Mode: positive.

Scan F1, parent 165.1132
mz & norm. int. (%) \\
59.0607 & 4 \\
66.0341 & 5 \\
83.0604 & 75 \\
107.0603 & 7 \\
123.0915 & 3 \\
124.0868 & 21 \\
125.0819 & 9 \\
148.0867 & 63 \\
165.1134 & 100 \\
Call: The ion is C8H13N4+. Retention time: 5.8 min.
Fragment ions: 59.0607 C2H7N2+; 66.0341 C4H4N+ loss of C4H9N3; 83.0604 C4H7N2+ loss of C4H6N2; 107.0603 C6H7N2+ loss of C2H6N2; 123.0915 C7H11N2+ loss of CH2N2; 124.0868 C6H10N3+ loss of C2H3N; 125.0819 C5H9N4+ loss of C3H4; 148.0867 C8H10N3+ loss of NH3; 165.1134 C8H13N4+ (precursor)

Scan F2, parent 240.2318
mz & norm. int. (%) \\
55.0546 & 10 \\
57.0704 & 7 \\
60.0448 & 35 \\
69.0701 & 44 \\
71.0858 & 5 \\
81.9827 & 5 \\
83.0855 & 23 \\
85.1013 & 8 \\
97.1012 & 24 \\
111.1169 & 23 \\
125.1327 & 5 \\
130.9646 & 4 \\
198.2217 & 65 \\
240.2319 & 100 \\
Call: The ion is C15H30NO+. Retention time: 5.9 min.
Fragment ions: 55.0546 C4H7+; 57.0704 C4H9+; 60.0448 C2H6NO+; 69.0701 C5H9+; 71.0858 C5H11+; 83.0855 C6H11+; 85.1013 C6H13+; 97.1012 C7H13+; 111.1169 C8H15+; 125.1327 C9H17+; 198.2217 C13H28N+ loss of C2H2O; 240.2319 C15H30NO+ (precursor)

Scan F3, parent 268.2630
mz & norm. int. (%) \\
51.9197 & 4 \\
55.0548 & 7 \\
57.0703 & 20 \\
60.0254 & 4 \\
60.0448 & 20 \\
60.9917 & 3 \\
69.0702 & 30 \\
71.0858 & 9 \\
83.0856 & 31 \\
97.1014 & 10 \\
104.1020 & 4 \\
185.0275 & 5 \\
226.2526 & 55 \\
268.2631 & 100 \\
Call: The ion is C17H34NO+. Retention time: 5.9 min.
Fragment ions: 55.0548 C4H7+; 57.0703 C4H9+; 60.0448 C2H6NO+; 69.0702 C5H9+; 71.0858 C5H11+; 83.0856 C6H11+; 97.1014 C7H13+; 226.2526 C15H32N+ loss of C2H2O; 268.2631 C17H34NO+ (precursor)

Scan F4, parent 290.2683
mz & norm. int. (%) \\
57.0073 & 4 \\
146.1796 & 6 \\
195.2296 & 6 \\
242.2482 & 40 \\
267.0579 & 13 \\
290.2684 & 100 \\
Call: The ion is C16H36NO3+. Retention time: 5.9 min.
Ranked candidates for C16H32O3 [M+NH4]+: 0.30 16-hydroxypalmitic acid, O=C(O)CCCCCCCCCCCCCCCO; 0.03 hydroxyhexadecanoate, CCCCCCCCCCCCCCC(O)C(=O)O; 0.67 something else
Fragment ions: 242.2482 C15H32NO+ loss of CH4O2; 290.2684 C16H36NO3+ (precursor)

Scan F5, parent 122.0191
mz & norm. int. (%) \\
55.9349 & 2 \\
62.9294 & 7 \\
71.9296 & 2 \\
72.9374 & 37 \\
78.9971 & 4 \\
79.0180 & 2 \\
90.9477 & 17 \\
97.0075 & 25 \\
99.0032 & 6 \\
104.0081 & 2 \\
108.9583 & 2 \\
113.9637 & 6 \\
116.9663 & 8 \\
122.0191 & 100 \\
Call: No confident match or formula. Retention time: 6.7 min.

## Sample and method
Instrument: Q Exactive
Study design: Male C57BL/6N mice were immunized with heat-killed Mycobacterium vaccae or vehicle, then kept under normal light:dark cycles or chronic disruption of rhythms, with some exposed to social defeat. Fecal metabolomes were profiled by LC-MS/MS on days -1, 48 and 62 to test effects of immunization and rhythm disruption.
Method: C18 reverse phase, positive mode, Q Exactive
Run type: blank
Title: ONR Primary - Stool
